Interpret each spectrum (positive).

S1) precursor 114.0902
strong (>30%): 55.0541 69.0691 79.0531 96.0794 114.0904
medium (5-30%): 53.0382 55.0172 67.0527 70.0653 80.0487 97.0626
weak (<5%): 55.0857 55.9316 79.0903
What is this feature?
Ion formula C6H12NO+; adduct and structure open. Estimated probability 1.00. RT 5.9 min.
Peak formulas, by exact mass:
- 53.0382 C4H5+ (loss of C2H7NO)
- 55.0172 C3H3O+ (loss of C3H9N)
- 55.0541 C4H7+ (loss of C2H5NO)
- 67.0527 C5H7+ (loss of CH5NO)
- 69.0691 C5H9+ (loss of CH3NO)
- 70.0653 C4H8N+ (loss of C2H4O)
- 79.0531 C6H7+ (loss of H2O + NH3)
- 80.0487 C5H6N+ (loss of CH6O)
- 96.0794 C6H10N+ (loss of H2O)
- 114.0904 C6H12NO+ precursor

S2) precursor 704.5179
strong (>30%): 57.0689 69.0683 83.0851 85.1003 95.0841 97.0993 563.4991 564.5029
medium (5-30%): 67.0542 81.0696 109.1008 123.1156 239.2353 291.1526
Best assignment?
[M+H]+ of PE 33:1, C38H74NO8P (rule-based lipid annotation). Sum composition; the individual chains are not resolved. RT 33.5 min.
Peak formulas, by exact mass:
- 57.0689 C4H9+
- 67.0542 C5H7+
- 69.0683 C5H9+
- 81.0696 C6H9+
- 83.0851 C6H11+
- 85.1003 C6H13+
- 95.0841 C7H11+
- 109.1008 C8H13+
- 123.1156 C9H15+
- 239.2353 C16H31O+
- 563.4991 C36H67O4+

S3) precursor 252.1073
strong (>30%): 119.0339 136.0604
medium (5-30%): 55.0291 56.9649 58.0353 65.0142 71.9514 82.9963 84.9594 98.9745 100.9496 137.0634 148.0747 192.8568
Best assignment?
Likely formula C10H13N5O3 ([M+H]+, ion C10H14N5O3+). Estimated probability 0.92. RT 2.4 min.
Possible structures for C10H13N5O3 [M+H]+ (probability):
- cordycepin, Nc1ncnc2c1ncn2C1OC(CO)CC1O: 0.09
- Oxetanocin A, Nc1ncnc2c1ncn2C1OC(CO)C1CO: 0.04
- none of these: 0.87
Peak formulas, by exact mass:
- 55.0291 C2H3N2+
- 119.0339 C5H3N4+
- 136.0604 C5H6N5+

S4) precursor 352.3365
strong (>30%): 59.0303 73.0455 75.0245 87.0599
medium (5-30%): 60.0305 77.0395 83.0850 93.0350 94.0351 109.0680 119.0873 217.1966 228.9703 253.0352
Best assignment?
No annotation. RT 5.8 min.

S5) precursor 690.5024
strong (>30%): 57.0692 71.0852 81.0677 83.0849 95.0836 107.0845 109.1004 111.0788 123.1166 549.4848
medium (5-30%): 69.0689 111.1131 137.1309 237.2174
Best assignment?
[M+H]+ of PE 32:1, C37H72NO8P (rule-based lipid annotation). RT 29.2 min.
Peak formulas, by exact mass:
- 57.0692 C4H9+
- 69.0689 C5H9+
- 71.0852 C5H11+
- 83.0849 C6H11+
- 107.0845 C8H11+
- 109.1004 C8H13+
- 111.0788 C7H11O+
- 123.1166 C9H15+
- 137.1309 C10H17+
- 549.4848 C35H65O4+

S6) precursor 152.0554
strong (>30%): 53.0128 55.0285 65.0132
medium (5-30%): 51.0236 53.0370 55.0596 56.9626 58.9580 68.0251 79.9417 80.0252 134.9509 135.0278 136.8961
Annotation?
Ion formula C5H6N5O+; adduct and structure open. Estimated probability 1.00. RT 2.5 min.
Peak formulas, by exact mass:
- 53.0128 C2HN2+ (loss of C3H5N3O)
- 55.0285 C2H3N2+ (loss of C3H3N3O)
- 65.0132 C3HN2+ (loss of C2H5N3O)

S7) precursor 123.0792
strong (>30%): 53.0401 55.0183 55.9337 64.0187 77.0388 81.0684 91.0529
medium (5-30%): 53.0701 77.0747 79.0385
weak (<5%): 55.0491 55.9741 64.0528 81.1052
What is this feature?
Ion formula C8H11O+; adduct and structure open. Estimated probability 0.96. RT 31.6 min.
Peak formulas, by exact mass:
- 55.0183 C3H3O+ (loss of C5H8)
- 77.0388 C6H5+ (loss of C2H6O)
- 81.0684 C6H9+ (loss of C2H2O)
- 91.0529 C7H7+ (loss of CH4O)

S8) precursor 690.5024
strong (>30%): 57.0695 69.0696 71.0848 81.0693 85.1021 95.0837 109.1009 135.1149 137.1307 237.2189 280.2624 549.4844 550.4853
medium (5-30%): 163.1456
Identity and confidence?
Fragments are those of a phosphatidylethanolamine. Mass fits PE 32:1, C37H72NO8P, as [M+H]+. RT 32.6 min.
Peak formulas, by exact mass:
- 57.0695 C4H9+
- 69.0696 C5H9+
- 71.0848 C5H11+
- 81.0693 C6H9+
- 95.0837 C7H11+
- 109.1009 C8H13+
- 135.1149 C10H15+
- 137.1307 C10H17+
- 237.2189 C16H29O+
- 280.2624 C18H34NO+
- 549.4844 C35H65O4+

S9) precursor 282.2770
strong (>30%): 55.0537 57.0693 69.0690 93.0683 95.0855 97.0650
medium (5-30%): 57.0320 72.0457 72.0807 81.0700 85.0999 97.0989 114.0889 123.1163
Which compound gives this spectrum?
Likely formula C18H35NO ([M+H]+, ion C18H36NO+). Estimated probability 1.00. RT 36.6 min.
Peak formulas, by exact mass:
- 55.0537 C4H7+
- 57.0320 C3H5O+
- 57.0693 C4H9+
- 69.0690 C5H9+
- 72.0807 C4H10N+
- 81.0700 C6H9+
- 85.0999 C6H13+
- 93.0683 C7H9+
- 95.0855 C7H11+
- 97.0650 C6H9O+
- 123.1163 C9H15+

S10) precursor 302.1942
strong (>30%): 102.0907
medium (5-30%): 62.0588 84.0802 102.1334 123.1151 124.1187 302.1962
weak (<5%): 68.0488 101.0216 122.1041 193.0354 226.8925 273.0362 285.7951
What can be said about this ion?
Likely formula C15H27NO5 ([M+H]+, ion C15H28NO5+). Estimated probability 0.93. RT 5.2 min.
Possible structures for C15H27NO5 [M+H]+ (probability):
- CC1(C)CC(OC(=O)CCC(=O)O)CC(C)(C)N1CCO: 0.51
- none of these: 0.49
Peak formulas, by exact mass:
- 62.0588 C2H8NO+
- 84.0802 C5H10N+
- 101.0216 C4H5O3+
- 102.0907 C5H12NO+
- 123.1151 C9H15+
- 302.1962 C15H28NO5+ precursor

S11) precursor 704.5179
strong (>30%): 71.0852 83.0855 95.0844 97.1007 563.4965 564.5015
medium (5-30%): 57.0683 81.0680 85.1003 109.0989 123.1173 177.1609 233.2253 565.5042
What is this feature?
phosphatidylethanolamine; PE 33:1; C38H74NO8P; [M+H]+. RT 39.9 min.
Peak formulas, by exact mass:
- 57.0683 C4H9+
- 71.0852 C5H11+
- 83.0855 C6H11+
- 85.1003 C6H13+
- 95.0844 C7H11+
- 97.1007 C7H13+
- 233.2253 C17H29+
- 563.4965 C36H67O4+

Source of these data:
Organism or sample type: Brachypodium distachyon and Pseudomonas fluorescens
Instrument: 6520 Quadrupole Time-of-Flight LC/MS
Strain: Bd21 and SBW25
Material: plant growth solution
Project: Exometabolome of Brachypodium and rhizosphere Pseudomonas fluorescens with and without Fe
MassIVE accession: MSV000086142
